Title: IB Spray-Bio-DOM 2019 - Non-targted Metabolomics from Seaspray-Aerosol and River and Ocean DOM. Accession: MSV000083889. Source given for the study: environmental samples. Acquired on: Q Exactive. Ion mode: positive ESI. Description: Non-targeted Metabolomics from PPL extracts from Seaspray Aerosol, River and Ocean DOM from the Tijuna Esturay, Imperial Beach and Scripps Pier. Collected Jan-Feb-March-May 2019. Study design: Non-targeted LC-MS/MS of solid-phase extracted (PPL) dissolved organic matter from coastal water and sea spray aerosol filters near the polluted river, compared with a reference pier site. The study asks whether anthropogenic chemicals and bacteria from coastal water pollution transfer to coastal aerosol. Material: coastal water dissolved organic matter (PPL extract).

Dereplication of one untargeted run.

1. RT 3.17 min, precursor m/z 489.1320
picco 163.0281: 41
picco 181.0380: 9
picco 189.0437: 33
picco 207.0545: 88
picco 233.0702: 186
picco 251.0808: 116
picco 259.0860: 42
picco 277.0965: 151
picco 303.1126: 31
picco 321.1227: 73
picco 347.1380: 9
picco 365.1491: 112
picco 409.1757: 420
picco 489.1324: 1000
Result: No confident match or formula.

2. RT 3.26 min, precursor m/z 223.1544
picco 75.0445: 26
picco 79.0546: 76 C6H7+ (C4H16O5 lost)
picco 81.0702: 797 C6H9+ (C4H14O5 lost)
picco 83.0858: 228 C6H11+ (C4H12O5 lost)
picco 87.0443: 210 C4H7O2+ (C6H16O3 lost)
picco 87.0807: 47 C5H11O+ (C5H12O4 lost)
picco 89.0599: 144 C4H9O2+ (C6H14O3 lost)
picco 95.0857: 22
picco 99.0807: 1000 C6H11O+ (C4H12O4 lost)
picco 101.0599: 43 C5H9O2+ (C5H14O3 lost)
picco 103.0755: 33
picco 107.0858: 27
picco 117.0549: 95 C5H9O3+ (C5H14O2 lost)
picco 131.1070: 172 C7H15O2+ (C3H8O3 lost)
picco 143.1070: 860 C8H15O2+ (C2H8O3 lost)
picco 161.1176: 95 C8H17O3+ (C2H6O2 lost)
picco 191.1184: 54
picco 205.1441: 65 C10H21O4+ (H2O lost)
picco 223.1523: 105 C10H23O5+ (precursor)
Result: Likely formula C10H22O5 ([M+H]+, ion C10H23O5+). Confidence 1.00.

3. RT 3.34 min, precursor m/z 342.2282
picco 91.0544: 252 C7H7+
picco 119.0858: 285 C9H11+
picco 150.1280: 1000 C10H16N+ (C8H16O5 lost)
Result: Tentative composition C18H32NO5+. Confidence 0.85.
